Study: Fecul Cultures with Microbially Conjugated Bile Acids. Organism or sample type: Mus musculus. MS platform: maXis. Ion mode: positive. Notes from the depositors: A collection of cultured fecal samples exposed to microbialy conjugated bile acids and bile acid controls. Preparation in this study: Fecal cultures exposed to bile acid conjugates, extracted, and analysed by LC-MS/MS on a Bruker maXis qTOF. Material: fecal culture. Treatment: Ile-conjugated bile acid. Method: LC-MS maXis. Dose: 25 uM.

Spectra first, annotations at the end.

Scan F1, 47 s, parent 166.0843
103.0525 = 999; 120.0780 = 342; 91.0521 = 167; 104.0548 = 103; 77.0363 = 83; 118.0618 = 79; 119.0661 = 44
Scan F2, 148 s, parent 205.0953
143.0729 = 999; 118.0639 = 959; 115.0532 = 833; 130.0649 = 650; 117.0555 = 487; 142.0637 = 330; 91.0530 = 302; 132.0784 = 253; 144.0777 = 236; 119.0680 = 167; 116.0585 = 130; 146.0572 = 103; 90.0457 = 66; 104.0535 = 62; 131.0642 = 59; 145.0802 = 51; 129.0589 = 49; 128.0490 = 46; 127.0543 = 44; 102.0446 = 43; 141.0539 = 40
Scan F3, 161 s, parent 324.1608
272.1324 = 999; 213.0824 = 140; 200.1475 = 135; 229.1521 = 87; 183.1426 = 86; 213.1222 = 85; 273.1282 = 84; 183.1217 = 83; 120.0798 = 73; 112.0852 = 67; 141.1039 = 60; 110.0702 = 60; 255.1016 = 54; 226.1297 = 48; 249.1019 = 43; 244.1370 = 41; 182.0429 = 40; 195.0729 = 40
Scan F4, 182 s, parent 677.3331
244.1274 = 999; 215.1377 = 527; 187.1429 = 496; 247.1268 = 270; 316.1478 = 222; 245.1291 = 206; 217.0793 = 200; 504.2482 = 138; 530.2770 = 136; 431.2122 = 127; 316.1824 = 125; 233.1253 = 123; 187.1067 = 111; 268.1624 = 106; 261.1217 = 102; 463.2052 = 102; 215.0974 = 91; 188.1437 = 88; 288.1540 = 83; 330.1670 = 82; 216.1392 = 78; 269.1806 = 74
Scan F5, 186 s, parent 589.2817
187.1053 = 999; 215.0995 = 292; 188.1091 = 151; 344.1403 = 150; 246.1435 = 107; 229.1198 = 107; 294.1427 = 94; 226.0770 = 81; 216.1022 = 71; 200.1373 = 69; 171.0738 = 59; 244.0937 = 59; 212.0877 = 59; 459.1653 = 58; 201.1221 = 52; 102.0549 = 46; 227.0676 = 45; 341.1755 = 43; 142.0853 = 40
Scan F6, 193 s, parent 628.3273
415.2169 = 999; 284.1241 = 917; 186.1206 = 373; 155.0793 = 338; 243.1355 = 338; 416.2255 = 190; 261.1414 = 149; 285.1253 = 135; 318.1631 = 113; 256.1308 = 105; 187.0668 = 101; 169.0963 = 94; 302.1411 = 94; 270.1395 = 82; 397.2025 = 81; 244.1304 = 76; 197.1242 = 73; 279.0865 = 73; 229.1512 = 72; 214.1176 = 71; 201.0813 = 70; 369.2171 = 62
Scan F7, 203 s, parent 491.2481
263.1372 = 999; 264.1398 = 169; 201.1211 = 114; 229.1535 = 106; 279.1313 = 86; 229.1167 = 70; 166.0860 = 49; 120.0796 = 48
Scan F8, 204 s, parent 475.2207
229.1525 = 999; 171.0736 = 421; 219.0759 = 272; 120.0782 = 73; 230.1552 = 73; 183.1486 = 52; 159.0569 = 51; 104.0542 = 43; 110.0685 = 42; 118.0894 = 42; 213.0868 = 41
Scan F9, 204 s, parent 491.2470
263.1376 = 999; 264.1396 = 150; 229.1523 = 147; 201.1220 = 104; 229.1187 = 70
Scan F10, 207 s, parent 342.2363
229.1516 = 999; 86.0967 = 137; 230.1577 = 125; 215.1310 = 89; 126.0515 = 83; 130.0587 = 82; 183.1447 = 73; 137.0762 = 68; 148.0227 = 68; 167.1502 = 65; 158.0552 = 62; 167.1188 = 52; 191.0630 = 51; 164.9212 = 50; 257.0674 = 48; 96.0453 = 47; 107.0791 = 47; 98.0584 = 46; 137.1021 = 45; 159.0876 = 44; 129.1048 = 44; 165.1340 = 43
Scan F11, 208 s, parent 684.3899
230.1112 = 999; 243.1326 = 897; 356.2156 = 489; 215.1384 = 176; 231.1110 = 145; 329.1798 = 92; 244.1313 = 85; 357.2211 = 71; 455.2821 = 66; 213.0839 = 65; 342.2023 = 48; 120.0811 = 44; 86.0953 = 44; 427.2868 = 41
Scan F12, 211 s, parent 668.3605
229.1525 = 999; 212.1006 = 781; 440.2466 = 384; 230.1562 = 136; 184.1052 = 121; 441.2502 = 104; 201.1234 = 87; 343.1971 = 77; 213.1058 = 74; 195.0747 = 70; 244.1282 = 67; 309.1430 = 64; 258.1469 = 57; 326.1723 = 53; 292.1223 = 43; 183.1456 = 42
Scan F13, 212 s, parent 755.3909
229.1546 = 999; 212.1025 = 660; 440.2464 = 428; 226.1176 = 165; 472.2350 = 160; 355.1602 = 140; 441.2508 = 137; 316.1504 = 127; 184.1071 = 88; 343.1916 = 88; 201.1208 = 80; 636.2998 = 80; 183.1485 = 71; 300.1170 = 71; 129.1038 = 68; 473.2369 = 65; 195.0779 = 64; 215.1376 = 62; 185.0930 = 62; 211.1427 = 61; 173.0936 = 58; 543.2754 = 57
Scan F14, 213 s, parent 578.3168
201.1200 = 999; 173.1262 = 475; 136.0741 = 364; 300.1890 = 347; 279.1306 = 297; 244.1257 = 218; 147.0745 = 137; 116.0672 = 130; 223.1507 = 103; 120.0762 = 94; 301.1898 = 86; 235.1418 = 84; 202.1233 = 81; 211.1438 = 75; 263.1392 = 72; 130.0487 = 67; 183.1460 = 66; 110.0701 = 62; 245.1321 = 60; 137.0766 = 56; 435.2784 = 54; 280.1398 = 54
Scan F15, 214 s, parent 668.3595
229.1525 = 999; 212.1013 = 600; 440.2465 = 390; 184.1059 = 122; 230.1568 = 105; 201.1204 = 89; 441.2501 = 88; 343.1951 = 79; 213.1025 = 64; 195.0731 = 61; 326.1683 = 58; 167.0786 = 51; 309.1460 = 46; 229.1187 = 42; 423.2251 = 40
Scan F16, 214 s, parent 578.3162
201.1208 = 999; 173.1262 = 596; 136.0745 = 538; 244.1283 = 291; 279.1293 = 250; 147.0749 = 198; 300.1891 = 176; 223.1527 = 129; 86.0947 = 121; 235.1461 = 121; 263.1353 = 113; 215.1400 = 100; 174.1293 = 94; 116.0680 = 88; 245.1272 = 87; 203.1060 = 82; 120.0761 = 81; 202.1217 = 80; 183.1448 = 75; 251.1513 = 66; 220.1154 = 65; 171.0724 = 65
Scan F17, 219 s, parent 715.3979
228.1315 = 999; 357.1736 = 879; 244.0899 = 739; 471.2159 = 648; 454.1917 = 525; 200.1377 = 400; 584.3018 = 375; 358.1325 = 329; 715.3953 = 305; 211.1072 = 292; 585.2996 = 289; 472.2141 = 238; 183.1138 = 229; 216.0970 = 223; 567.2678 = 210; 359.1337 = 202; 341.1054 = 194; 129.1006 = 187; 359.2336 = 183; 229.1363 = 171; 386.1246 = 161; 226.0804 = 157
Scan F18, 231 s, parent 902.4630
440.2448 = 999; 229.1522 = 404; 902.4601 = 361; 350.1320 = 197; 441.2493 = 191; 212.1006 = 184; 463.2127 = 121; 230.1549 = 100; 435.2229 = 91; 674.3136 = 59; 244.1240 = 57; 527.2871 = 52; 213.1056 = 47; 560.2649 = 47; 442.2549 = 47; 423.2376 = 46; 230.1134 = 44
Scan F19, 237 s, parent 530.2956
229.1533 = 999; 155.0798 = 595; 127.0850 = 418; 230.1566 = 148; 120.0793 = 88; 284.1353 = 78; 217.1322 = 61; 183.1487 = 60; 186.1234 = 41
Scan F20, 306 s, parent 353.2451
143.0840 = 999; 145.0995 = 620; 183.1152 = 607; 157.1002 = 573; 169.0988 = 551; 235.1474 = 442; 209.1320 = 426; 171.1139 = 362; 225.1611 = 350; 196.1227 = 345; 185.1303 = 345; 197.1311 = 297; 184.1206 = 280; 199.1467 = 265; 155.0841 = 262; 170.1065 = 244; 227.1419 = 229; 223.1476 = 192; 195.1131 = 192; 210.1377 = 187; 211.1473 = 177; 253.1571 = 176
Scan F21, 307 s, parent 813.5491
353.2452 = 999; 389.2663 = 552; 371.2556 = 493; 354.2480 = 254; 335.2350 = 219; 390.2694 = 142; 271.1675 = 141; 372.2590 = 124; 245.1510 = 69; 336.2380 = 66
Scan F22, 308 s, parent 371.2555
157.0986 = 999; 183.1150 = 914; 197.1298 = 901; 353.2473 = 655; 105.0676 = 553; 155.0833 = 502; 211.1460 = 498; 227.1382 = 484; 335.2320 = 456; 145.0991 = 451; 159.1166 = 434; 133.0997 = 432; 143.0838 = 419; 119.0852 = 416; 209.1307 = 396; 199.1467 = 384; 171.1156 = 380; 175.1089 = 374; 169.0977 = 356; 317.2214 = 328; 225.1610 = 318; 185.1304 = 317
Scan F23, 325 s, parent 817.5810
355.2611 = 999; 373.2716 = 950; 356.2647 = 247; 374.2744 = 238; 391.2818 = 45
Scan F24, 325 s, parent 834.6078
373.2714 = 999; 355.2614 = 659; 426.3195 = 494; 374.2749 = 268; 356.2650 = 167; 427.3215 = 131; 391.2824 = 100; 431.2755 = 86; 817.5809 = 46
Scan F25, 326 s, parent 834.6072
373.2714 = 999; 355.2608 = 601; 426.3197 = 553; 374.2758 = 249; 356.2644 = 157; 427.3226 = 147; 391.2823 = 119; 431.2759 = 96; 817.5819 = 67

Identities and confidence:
F1 (166.0843): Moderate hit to Phenylalanine, NC(Cc1ccccc1)C(=O)O; C9H11NO2 as [M+H]+. The formula is firmer than the structure. (Organic acids and derivatives / Carboxylic acids and derivatives).
Peaks:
- 77.0363 C6H5+ (C3H7NO2 lost)
- 91.0521 C7H7+ (C2H5NO2 lost)
- 103.0525 C8H7+ (CH5NO2 lost)
- 120.0780 C8H10N+ (CH2O2 lost)
F2 (205.0953): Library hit: Tryptophan; C11H12N2O2; [M+H]+; NC(Cc1c[nH]c2ccccc12)C(=O)O.
Peaks:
- 91.0530 C7H7+ (C4H6N2O2 lost)
- 115.0532 C9H7+ (C2H6N2O2 lost)
- 118.0639 C8H8N+ from *c1c[nH]c2ccccc12
- 127.0543 C10H7+ (CH6N2O2 lost)
- 128.0490 C9H6N+ (C2H7NO2 lost)
- 130.0649 C9H8N+ indolylmethyl (quinolinium)
- 132.0784 C9H10N+ from *Cc1c[nH]c2ccccc12
- 142.0637 C10H8N+ (CH5NO2 lost)
- 146.0572 C9H8NO+ (C2H5NO lost)
F3 (324.1608): Not annotated.
F4 (677.3331): C28H49N6O13+; most likely C28H48N6O13 as [M+H]+. No structure assigned. Likely class: Carboxylic acids and derivatives.
Peaks:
- 187.1067 C8H15N2O3+
- 187.1429 C9H19N2O2+
- 215.0974 C4H15N4O6+
- 215.1377 C10H19N2O3+
- 233.1253 C13H17N2O2+
- 244.1274 C10H18N3O4+
- 261.1217 C14H17N2O3+
- 268.1624 C13H22N3O3+
F5 (589.2817): C24H41N6O11+; most likely C24H40N6O11 as [M+H]+. No structure assigned. Estimated probability 0.94.
Possible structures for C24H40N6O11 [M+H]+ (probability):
- 0.07 CC(C)CC(NC(=O)C(CC(N)=O)NC(=O)C(CCC(=O)O)NC(=O)C(NC(=O)C(N)CC(=O)O)C(C)C)C(=O)O (in silico)
- 0.04 CCC(C)C(NC(=O)C(CC(N)=O)NC(=O)C(CCC(=O)O)NC(=O)C(NC(=O)C(N)CC(=O)O)C(C)C)C(=O)O (in silico)
- 0.89 other
Peaks:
- 102.0549 C4H8NO2+
- 142.0853 C7H12NO2+
- 171.0738 C7H11N2O3+
- 187.1053 C8H15N2O3+
- 200.1373 C9H18N3O2+
- 201.1221 C9H17N2O3+
- 229.1198 C15H17O2+
- 244.0937 C14H14NO3+
- 246.1435 C10H20N3O4+
- 459.1653 C18H27N4O10+ (C6H14N2O lost)
F6 (628.3273): C27H46N7O10+; most likely C27H45N7O10 as [M+H]+. No structure assigned. Estimated probability 0.95.
Possible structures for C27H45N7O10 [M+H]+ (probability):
- 0.08 CCC(C)C(NC(=O)C(CCC(=O)O)NC(=O)CNC(=O)C1CCCN1C(=O)C(NC(=O)C(N)CC(N)=O)C(C)C)C(=O)O (in silico)
- 0.03 CC(C)CC(NC(=O)C(CCC(=O)O)NC(=O)CNC(=O)C1CCCN1C(=O)C(NC(=O)C(N)CC(N)=O)C(C)C)C(=O)O (in silico)
- 0.89 other
Peaks:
- 155.0793 C7H11N2O2+
- 169.0963 C8H13N2O2+
- 197.1242 C5H17N4O4+
- 214.1176 C9H16N3O3+
- 229.1512 C11H21N2O3+
- 243.1355 C16H19O2+
- 256.1308 C16H18NO2+
F7 (491.2481): C24H35N4O7+; most likely C24H34N4O7 as [M+H]+. No structure assigned.
Possible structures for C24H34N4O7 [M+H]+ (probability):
- 0.20 CCC(C)C(NC(=O)C(N)CC(=O)O)C(=O)N1CCCC1C(=O)NC(Cc1ccccc1)C(=O)O
- 0.08 CC(C)C(NC(=O)C(N)CCC(=O)O)C(=O)N1CCCC1C(=O)NC(Cc1ccccc1)C(=O)O (in silico)
- 0.72 other
Peaks:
- 120.0796 C8H10N+
- 166.0860 C9H12NO2+
- 201.1211 C9H17N2O3+
- 229.1167 C10H17N2O4+
- 229.1535 C11H21N2O3+
- 263.1372 C14H19N2O3+
- 279.1313 C14H19N2O4+
F8 (475.2207): Composition C20H35N4O7S+; not identified further. Estimated probability 1.00.
Peaks:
- 110.0685 C5H8N3+
- 120.0782 C8H10N+
- 159.0569 C6H11N2OS+
- 171.0736 C7H11N2O3+
- 183.1486 C10H19N2O+
- 229.1525 C11H21N2O3+
F9 (491.2470): Composition C24H35N4O7+; not identified further. Estimated probability 0.96.
Peaks:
- 201.1220 C9H17N2O3+
- 229.1187 C15H17O2+
- 229.1523 C11H21N2O3+
F10 (342.2363): C17H32N3O4+; most likely C17H31N3O4 as [M+H]+. No structure assigned. Estimated probability 0.91.
Possible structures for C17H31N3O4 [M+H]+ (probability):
- 0.30 diprotin A, CCC(C)C(N)C(=O)N1CCCC1C(=O)NC(C(=O)O)C(C)CC
- 0.04 CCC(C)C(N)C(=O)N1CCC(C(=O)NC(C(=O)O)C(C)C)CC1
- 0.03 Ile-Pro-Leu, CCC(C)C(N)C(=O)N1CCCC1C(=O)NC(CC(C)C)C(=O)O
- 0.63 other
Peaks:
- 86.0967 C5H12N+
- 98.0584 C5H8NO+
- 107.0791 C3H11N2O2+
- 130.0587 C4H8N3O2+
- 158.0552 C5H8N3O3+ (C12H24O lost)
- 229.1516 C11H21N2O3+ (C6H11NO lost)
F11 (684.3899): C31H54N7O10+; most likely C31H53N7O10 as [M+H]+. No structure assigned. Estimated probability 0.93.
Peaks:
- 86.0953 C5H12N+
- 120.0811 C8H10N+
- 215.1384 C10H19N2O3+
- 231.1110 C13H15N2O2+
F12 (668.3605): C30H50N7O10+; most likely C30H49N7O10 as [M+H]+. No structure assigned. Likely class: Peptidomimetics. Estimated probability 0.98.
Peaks:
- 184.1052 C8H14N3O2+
- 195.0747 C9H11N2O3+
- 212.1006 C9H14N3O3+
- 229.1525 C11H21N2O3+
- 292.1223 C9H18N5O6+
F13 (755.3909): C33H55N8O12+; most likely C33H54N8O12 as [M+H]+. No structure assigned. Estimated probability 0.91.
Peaks:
- 173.0936 C12H13O+
- 183.1485 C10H19N2O+
- 184.1071 C8H14N3O2+
- 195.0779 C14H11O+
- 201.1208 C9H17N2O3+
- 211.1427 C11H19N2O2+
- 215.1376 C10H19N2O3+
- 226.1176 C10H16N3O3+
F14 (578.3168): C28H44N5O8+; most likely C28H43N5O8 as [M+H]+. No structure assigned. Estimated probability 0.95.
Peaks:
- 110.0701 C5H8N3+
- 120.0762 C3H10N3O2+
- 130.0487 C5H8NO3+
- 136.0741 C8H10NO+
- 147.0745 C5H11N2O3+
- 173.1262 C8H17N2O2+
- 235.1418 C13H19N2O2+
- 244.1257 C10H18N3O4+
- 245.1321 C19H17+
- 263.1392 C19H19O+
- 279.1306 C14H19N2O4+
- 300.1890 C14H26N3O4+
F15 (668.3595): C30H50N7O10+; most likely C30H49N7O10 as [M+H]+. No structure assigned. Estimated probability 1.00.
Peaks:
- 184.1059 C8H14N3O2+
- 201.1204 C9H17N2O3+
- 212.1013 C9H14N3O3+
- 229.1525 C11H21N2O3+
- 423.2251 C18H35N2O9+
F16 (578.3162): C28H44N5O8+; most likely C28H43N5O8 as [M+H]+. No structure assigned. Estimated probability 0.95.
Peaks:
- 86.0947 C5H12N+
- 120.0761 C3H10N3O2+
- 136.0745 C8H10NO+
- 147.0749 C5H11N2O3+
- 173.1262 C8H17N2O2+
- 201.1208 C9H17N2O3+
- 203.1060 C13H15O2+
- 215.1400 C15H19O+
- 235.1461 C18H19+
- 245.1272 C14H17N2O2+
- 251.1513 C17H19N2+
- 263.1353 C14H19N2O3+
- 300.1891 C14H26N3O4+
F17 (715.3979): C31H55N8O11+; most likely C31H54N8O11 as [M+H]+. No structure assigned. Estimated probability 0.94.
Peaks:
- 129.1006 C6H13N2O+
- 183.1138 C14H15+
- 200.1377 C9H18N3O2+
- 211.1072 C10H15N2O3+
- 228.1315 C10H18N3O3+
- 454.1917 C19H28N5O8+
- 715.3953 C31H55N8O11+ precursor
F18 (902.4630): C42H64N9O13+; most likely C42H63N9O13 as [M+H]+. No structure assigned. Likely class: Peptidomimetics. Estimated probability 0.94.
Possible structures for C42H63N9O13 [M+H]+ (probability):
- 0.28 CCC(C)C(NC(=O)C1CCCN1C(=O)C(CC(N)=O)NC(=O)C1CCCN1C(=O)C(NC(=O)C(CC(=O)O)NC(=O)C(CO)NC(=O)C(N)Cc1ccccc1)C(C)CC)C(=O)O
- 0.72 other
Peaks:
- 212.1006 C9H14N3O3+
- 229.1522 C11H21N2O3+
- 902.4601 C42H64N9O13+ precursor
F19 (530.2956): Composition C27H40N5O6+; not identified further. Likely class: Polypeptides. Estimated probability 1.00.
Peaks:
- 120.0793 C8H10N+
- 127.0850 C6H11N2O+
- 155.0798 C7H11N2O2+
- 183.1487 C10H19N2O+
- 217.1322 C13H17N2O+
- 229.1533 C11H21N2O3+
F20 (353.2451): Composition C24H33O2+; not identified further. Likely class: Steroids and steroid derivatives. Estimated probability 1.00.
Peaks:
- 143.0840 C11H11+
- 145.0995 C11H13+
- 155.0841 C12H11+ (C12H22O2 lost)
- 157.1002 C12H13+ (C12H20O2 lost)
- 169.0988 C13H13+ (C11H20O2 lost)
- 171.1139 C13H15+ (C11H18O2 lost)
- 183.1152 C14H15+ (C10H18O2 lost)
- 185.1303 C14H17+ (C10H16O2 lost)
- 195.1131 C15H15+ (C9H18O2 lost)
- 197.1311 C15H17+ (C9H16O2 lost)
- 199.1467 C15H19+ (C9H14O2 lost)
- 209.1320 C16H17+ (C8H16O2 lost)
- 211.1473 C16H19+ (C8H14O2 lost)
- 223.1476 C17H19+ (C7H14O2 lost)
- 225.1611 C17H21+ (C7H12O2 lost)
- 227.1419 C16H19O+ (C8H14O lost)
- 235.1474 C18H19+ (C6H14O2 lost)
- 253.1571 C18H21O+ (C6H12O lost)
F21 (813.5491): Composition C48H77O10+; not identified further. Likely class: Steroids and steroid derivatives.
Peaks:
- 245.1510 C16H21O2+
- 271.1675 C18H23O2+
- 335.2350 C24H31O+
- 353.2452 C24H33O2+
- 371.2556 C24H35O3+
- 389.2663 C24H37O4+
F22 (371.2555): Composition C24H35O3+; not identified further. Likely class: Steroids and steroid derivatives. May be an in-source fragment. Estimated probability 1.00.
Peaks:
- 105.0676 C8H9+
- 119.0852 C9H11+
- 133.0997 C10H13+
- 143.0838 C11H11+
- 145.0991 C11H13+
- 155.0833 C12H11+
- 157.0986 C12H13+
- 159.1166 C12H15+
- 169.0977 C13H13+
- 171.1156 C13H15+
- 175.1089 C12H15O+ (C12H20O2 lost)
- 183.1150 C14H15+ (C10H20O3 lost)
- 185.1304 C14H17+ (C10H18O3 lost)
- 197.1298 C15H17+ (C9H18O3 lost)
- 199.1467 C15H19+ (C9H16O3 lost)
- 209.1307 C16H17+ (C8H18O3 lost)
- 211.1460 C16H19+ (C8H16O3 lost)
- 225.1610 C17H21+ (C7H14O3 lost)
- 317.2214 C24H29+ (3 H2O lost)
- 335.2320 C24H31O+ (2 H2O lost)
- 353.2473 C24H33O2+ (H2O lost)
F23 (817.5810): Composition C48H81O10+; not identified further. Likely class: Steroids and steroid derivatives. Estimated probability 1.00.
Peaks:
- 355.2611 C24H35O2+
- 373.2716 C24H37O3+
- 391.2818 C24H39O4+
F24 (834.6078): Composition C48H84NO10+; not identified further. Likely class: Steroids and steroid derivatives. Estimated probability 0.97.
Peaks:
- 355.2614 C24H35O2+
- 373.2714 C24H37O3+
- 391.2824 C24H39O4+
- 426.3195 C24H44NO5+
- 431.2755 C26H39O5+
- 817.5809 C48H81O10+ (NH3 lost)
F25 (834.6072): Composition C48H84NO10+; not identified further. Estimated probability 0.97.
Peaks:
- 355.2608 C24H35O2+
- 373.2714 C24H37O3+
- 391.2823 C24H39O4+
- 426.3197 C24H44NO5+
- 431.2759 C26H39O5+
- 817.5819 C48H81O10+ (NH3 lost)
